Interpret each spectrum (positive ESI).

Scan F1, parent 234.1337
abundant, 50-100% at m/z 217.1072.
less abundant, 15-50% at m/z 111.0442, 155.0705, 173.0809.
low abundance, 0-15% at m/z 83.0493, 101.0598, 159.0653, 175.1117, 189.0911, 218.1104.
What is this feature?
The ion is C10H20NO5+. Observed at 1.0 min.
Peak assignments: m/z 83.0493 C5H7O+; m/z 101.0598 C5H9O2+; m/z 111.0442 C6H7O2+; m/z 155.0705 C8H11O3+ (loss of C2H9NO2); m/z 159.0653 C7H11O4+ (loss of C3H9NO); m/z 173.0809 C8H13O4+ (loss of C2H7NO); m/z 217.1072 C10H17O5+ (loss of NH3)

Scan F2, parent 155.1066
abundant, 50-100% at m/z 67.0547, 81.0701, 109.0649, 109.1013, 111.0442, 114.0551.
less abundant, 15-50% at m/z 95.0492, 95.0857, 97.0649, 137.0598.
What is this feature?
The ion is C9H15O2+. Observed at 1.4 min.
Ranked candidates for C9H14O2 [M+H]+: 10% 5-pentyl-3H-furan-2-one, CCCCCC1=CCC(=O)O1; 4% 4-butyl-3-methylideneoxolan-2-one, C=C1C(=O)OCC1CCCC; 86% not listed
Peak assignments: m/z 67.0547 C5H7+ (loss of C4H8O2); m/z 81.0701 C6H9+ (loss of C3H6O2); m/z 95.0492 C6H7O+ (loss of C3H8O); m/z 95.0857 C7H11+ (loss of C2H4O2); m/z 97.0649 C6H9O+ (loss of C3H6O); m/z 109.0649 C7H9O+ (loss of C2H6O); m/z 109.1013 C8H13+ (loss of CH2O2); m/z 111.0442 C6H7O2+ (loss of C3H8)

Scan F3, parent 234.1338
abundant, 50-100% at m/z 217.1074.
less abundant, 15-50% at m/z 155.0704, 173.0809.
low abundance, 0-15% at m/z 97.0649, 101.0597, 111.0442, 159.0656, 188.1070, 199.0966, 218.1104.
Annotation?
The ion is C10H20NO5+. Observed at 0.9 min.
Peak assignments: m/z 97.0649 C6H9O+; m/z 101.0597 C5H9O2+; m/z 111.0442 C6H7O2+; m/z 155.0704 C8H11O3+ (loss of C2H9NO2); m/z 159.0656 C7H11O4+ (loss of C3H9NO); m/z 173.0809 C8H13O4+ (loss of C2H7NO); m/z 199.0966 C10H15O4+ (loss of H2O + NH3); m/z 217.1074 C10H17O5+ (loss of NH3)

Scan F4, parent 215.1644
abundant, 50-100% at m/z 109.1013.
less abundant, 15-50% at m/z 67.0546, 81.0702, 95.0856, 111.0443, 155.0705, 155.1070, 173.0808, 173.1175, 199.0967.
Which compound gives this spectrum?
Ion C12H23O3+, likely [M+H]+ of C12H22O3; structure open. Observed at 1.6 min.
Peak assignments: m/z 67.0546 C5H7+; m/z 81.0702 C6H9+; m/z 95.0856 C7H11+; m/z 109.1013 C8H13+; m/z 111.0443 C6H7O2+; m/z 155.1070 C9H15O2+ (loss of C3H8O); m/z 173.1175 C9H17O3+ (loss of C3H6)

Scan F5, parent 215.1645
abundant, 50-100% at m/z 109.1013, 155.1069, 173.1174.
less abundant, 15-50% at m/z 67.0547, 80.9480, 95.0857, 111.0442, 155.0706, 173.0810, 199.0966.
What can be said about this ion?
Ion C12H23O3+, likely [M+H]+ of C12H22O3; structure open. Observed at 1.4 min.
Peak assignments: m/z 67.0547 C5H7+; m/z 95.0857 C7H11+; m/z 109.1013 C8H13+; m/z 111.0442 C6H7O2+; m/z 155.1069 C9H15O2+ (loss of C3H8O); m/z 173.1174 C9H17O3+ (loss of C3H6)

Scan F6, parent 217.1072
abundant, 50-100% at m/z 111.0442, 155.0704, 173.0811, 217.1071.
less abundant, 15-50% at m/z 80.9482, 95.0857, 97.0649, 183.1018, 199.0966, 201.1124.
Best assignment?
No confident match or formula. Observed at 1.0 min.

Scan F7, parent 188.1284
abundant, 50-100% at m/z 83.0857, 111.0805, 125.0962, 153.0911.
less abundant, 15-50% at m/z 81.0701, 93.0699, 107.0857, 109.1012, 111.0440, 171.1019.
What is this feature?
Ion C9H18NO3+, likely [M+NH4]+ of C9H14O3; structure open. Observed at 1.4 min.
Peak assignments: m/z 81.0701 C6H9+; m/z 83.0857 C6H11+; m/z 93.0699 C7H9+ (loss of C2H9NO3); m/z 107.0857 C8H11+ (loss of CH7NO3); m/z 109.1012 C8H13+ (loss of CH5NO3); m/z 111.0440 C6H7O2+ (loss of C3H11NO); m/z 111.0805 C7H11O+ (loss of C2H7NO2); m/z 125.0962 C8H13O+ (loss of CH5NO2); m/z 153.0911 C9H13O2+ (loss of H2O + NH3); m/z 171.1019 C9H15O3+ (loss of NH3)

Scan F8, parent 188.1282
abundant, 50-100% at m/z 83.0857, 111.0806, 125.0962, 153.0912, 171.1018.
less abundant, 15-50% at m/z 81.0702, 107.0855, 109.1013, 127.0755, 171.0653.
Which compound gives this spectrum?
The ion is C9H18NO3+. Observed at 1.0 min.
Peak assignments: m/z 81.0702 C6H9+; m/z 83.0857 C6H11+; m/z 107.0855 C8H11+ (loss of CH7NO3); m/z 109.1013 C8H13+ (loss of CH5NO3); m/z 111.0806 C7H11O+ (loss of C2H7NO2); m/z 125.0962 C8H13O+ (loss of CH5NO2); m/z 127.0755 C7H11O2+ (loss of C2H7NO); m/z 153.0912 C9H13O2+ (loss of H2O + NH3); m/z 171.1018 C9H15O3+ (loss of NH3)

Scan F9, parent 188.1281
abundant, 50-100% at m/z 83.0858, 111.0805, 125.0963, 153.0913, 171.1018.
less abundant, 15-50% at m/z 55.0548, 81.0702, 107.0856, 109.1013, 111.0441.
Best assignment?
Ion C9H18NO3+, likely [M+NH4]+ of C9H14O3; structure open. Observed at 1.2 min.
Peak assignments: m/z 55.0548 C4H7+; m/z 81.0702 C6H9+; m/z 83.0858 C6H11+; m/z 107.0856 C8H11+ (loss of CH7NO3); m/z 109.1013 C8H13+ (loss of CH5NO3); m/z 111.0441 C6H7O2+ (loss of C3H11NO); m/z 111.0805 C7H11O+ (loss of C2H7NO2); m/z 125.0963 C8H13O+ (loss of CH5NO2); m/z 153.0913 C9H13O2+ (loss of H2O + NH3); m/z 171.1018 C9H15O3+ (loss of NH3)

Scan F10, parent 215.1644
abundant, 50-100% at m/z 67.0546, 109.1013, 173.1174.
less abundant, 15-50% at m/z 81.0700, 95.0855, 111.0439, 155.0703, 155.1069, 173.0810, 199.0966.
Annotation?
Ion C12H23O3+, likely [M+H]+ of C12H22O3; structure open. Observed at 1.0 min.
Peak assignments: m/z 67.0546 C5H7+; m/z 81.0700 C6H9+; m/z 95.0855 C7H11+; m/z 109.1013 C8H13+; m/z 111.0439 C6H7O2+; m/z 155.1069 C9H15O2+ (loss of C3H8O); m/z 173.1174 C9H17O3+ (loss of C3H6)

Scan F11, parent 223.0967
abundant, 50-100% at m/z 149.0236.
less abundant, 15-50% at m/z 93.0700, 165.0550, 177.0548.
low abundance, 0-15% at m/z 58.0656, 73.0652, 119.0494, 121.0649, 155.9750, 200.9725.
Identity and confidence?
Ion C12H15O4+, likely [M+H]+ of C12H14O4; structure open. Observed at 1.6 min.
Ranked candidates for C12H14O4 [M+H]+: 44% Diethyl phthalate, CCOC(=O)c1ccccc1C(=O)OCC; 12% Monobutyl phthalate, CCCCOC(=O)c1ccccc1C(=O)O; 44% not listed
Peak assignments: m/z 73.0652 C4H9O+; m/z 93.0700 C7H9+; m/z 119.0494 C8H7O+; m/z 121.0649 C8H9O+; m/z 149.0236 C8H5O3+ (loss of C4H10O); m/z 165.0550 C9H9O3+ (loss of C3H6O); m/z 177.0548 C10H9O3+ (loss of C2H6O)

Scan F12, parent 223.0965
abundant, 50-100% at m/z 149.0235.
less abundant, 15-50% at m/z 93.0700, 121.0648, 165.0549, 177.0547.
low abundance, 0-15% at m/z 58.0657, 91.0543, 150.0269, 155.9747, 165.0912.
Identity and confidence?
The ion is C12H15O4+. Observed at 1.2 min.
Peak assignments: m/z 91.0543 C7H7+; m/z 93.0700 C7H9+; m/z 121.0648 C8H9O+; m/z 149.0235 C8H5O3+ (loss of C4H10O); m/z 165.0549 C9H9O3+ (loss of C3H6O); m/z 165.0912 C10H13O2+ (loss of C2H2O2); m/z 177.0547 C10H9O3+ (loss of C2H6O)

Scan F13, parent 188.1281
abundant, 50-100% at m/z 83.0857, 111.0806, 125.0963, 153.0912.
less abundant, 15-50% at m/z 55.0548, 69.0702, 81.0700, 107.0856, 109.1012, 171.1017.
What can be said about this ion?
Ion C9H18NO3+, likely [M+NH4]+ of C9H14O3; structure open. Observed at 1.8 min.
Peak assignments: m/z 55.0548 C4H7+; m/z 69.0702 C5H9+; m/z 81.0700 C6H9+; m/z 83.0857 C6H11+; m/z 107.0856 C8H11+ (loss of CH7NO3); m/z 109.1012 C8H13+ (loss of CH5NO3); m/z 111.0806 C7H11O+ (loss of C2H7NO2); m/z 125.0963 C8H13O+ (loss of CH5NO2); m/z 153.0912 C9H13O2+ (loss of H2O + NH3); m/z 171.1017 C9H15O3+ (loss of NH3)

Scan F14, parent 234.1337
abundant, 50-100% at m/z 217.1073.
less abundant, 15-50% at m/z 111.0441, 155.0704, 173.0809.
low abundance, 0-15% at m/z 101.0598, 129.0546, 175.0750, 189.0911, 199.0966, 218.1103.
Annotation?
The ion is C10H20NO5+. Observed at 1.6 min.
Peak assignments: m/z 101.0598 C5H9O2+; m/z 111.0441 C6H7O2+; m/z 129.0546 C6H9O3+; m/z 155.0704 C8H11O3+ (loss of C2H9NO2); m/z 173.0809 C8H13O4+ (loss of C2H7NO); m/z 199.0966 C10H15O4+ (loss of H2O + NH3); m/z 217.1073 C10H17O5+ (loss of NH3)

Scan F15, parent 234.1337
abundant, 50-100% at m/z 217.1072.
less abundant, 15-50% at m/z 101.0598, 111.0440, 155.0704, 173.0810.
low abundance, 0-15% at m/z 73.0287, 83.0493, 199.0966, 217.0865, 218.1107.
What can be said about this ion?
The ion is C10H20NO5+. Observed at 1.2 min.
Peak assignments: m/z 73.0287 C3H5O2+; m/z 83.0493 C5H7O+; m/z 101.0598 C5H9O2+; m/z 111.0440 C6H7O2+; m/z 155.0704 C8H11O3+ (loss of C2H9NO2); m/z 173.0810 C8H13O4+ (loss of C2H7NO); m/z 199.0966 C10H15O4+ (loss of H2O + NH3); m/z 217.1072 C10H17O5+ (loss of NH3)

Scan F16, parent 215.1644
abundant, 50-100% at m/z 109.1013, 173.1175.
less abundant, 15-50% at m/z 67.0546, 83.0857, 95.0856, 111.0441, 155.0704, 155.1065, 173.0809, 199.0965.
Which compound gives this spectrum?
Ion C12H23O3+, likely [M+H]+ of C12H22O3; structure open. Observed at 1.2 min.
Peak assignments: m/z 67.0546 C5H7+; m/z 83.0857 C6H11+; m/z 95.0856 C7H11+; m/z 109.1013 C8H13+; m/z 111.0441 C6H7O2+; m/z 155.1065 C9H15O2+ (loss of C3H8O); m/z 173.1175 C9H17O3+ (loss of C3H6)

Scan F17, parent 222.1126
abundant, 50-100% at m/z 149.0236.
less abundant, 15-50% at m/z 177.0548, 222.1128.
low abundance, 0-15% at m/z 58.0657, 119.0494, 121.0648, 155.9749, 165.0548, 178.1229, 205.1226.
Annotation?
The ion is C12H16NO3+. Observed at 1.5 min.
Ranked candidates for C12H16NO3 [M]+: 10% C[N+](C)(C)CC(=O)c1ccc(C(=O)O)cc1 (in silico); 3% [2-(1,3-benzodioxol-5-yl)-2-oxoethyl]-trimethylazanium, C[N+](C)(C)CC(=O)c1ccc2c(c1)OCO2; 87% not listed
Peak assignments: m/z 58.0657 C3H8N+; m/z 119.0494 C8H7O+; m/z 121.0648 C8H9O+; m/z 149.0236 C8H5O3+ (loss of C4H11N); m/z 165.0548 C9H9O3+ (loss of C3H7N); m/z 177.0548 C10H9O3+ (loss of C2H7N); m/z 178.1229 C11H16NO+ (loss of CO2); m/z 222.1128 C12H16NO3+ (precursor)

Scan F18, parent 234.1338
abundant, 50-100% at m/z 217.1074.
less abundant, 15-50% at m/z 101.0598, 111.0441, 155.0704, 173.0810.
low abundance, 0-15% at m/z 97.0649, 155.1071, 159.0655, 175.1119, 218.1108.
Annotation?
The ion is C10H20NO5+. Observed at 1.4 min.
Peak assignments: m/z 97.0649 C6H9O+; m/z 101.0598 C5H9O2+; m/z 111.0441 C6H7O2+; m/z 155.0704 C8H11O3+ (loss of C2H9NO2); m/z 155.1071 C9H15O2+ (loss of CH5NO3); m/z 159.0655 C7H11O4+ (loss of C3H9NO); m/z 173.0810 C8H13O4+ (loss of C2H7NO); m/z 217.1074 C10H17O5+ (loss of NH3)

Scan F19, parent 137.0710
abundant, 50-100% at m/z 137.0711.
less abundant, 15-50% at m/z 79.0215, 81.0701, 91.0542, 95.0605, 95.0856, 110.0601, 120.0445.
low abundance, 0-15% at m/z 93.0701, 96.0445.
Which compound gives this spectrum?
The ion is C7H9N2O+. Observed at 1.6 min.
Peak assignments: m/z 81.0701 C6H9+ (loss of CN2O); m/z 95.0605 C5H7N2+ (loss of C2H2O); m/z 96.0445 C5H6NO+ (loss of C2H3N); m/z 110.0601 C6H8NO+ (loss of HCN); m/z 120.0445 C7H6NO+ (loss of NH3); m/z 137.0711 C7H9N2O+ (precursor)

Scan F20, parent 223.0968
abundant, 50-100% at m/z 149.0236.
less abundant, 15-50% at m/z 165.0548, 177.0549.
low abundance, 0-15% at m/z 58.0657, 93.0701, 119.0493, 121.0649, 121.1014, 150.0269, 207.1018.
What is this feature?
The ion is C12H15O4+. Observed at 1.4 min.
Peak assignments: m/z 93.0701 C7H9+; m/z 119.0493 C8H7O+; m/z 121.0649 C8H9O+; m/z 121.1014 C9H13+; m/z 149.0236 C8H5O3+ (loss of C4H10O); m/z 165.0548 C9H9O3+ (loss of C3H6O); m/z 177.0549 C10H9O3+ (loss of C2H6O)

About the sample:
Mass spectrometer: Q Exactive
Method: no injection blank
Run type: blank
MassIVE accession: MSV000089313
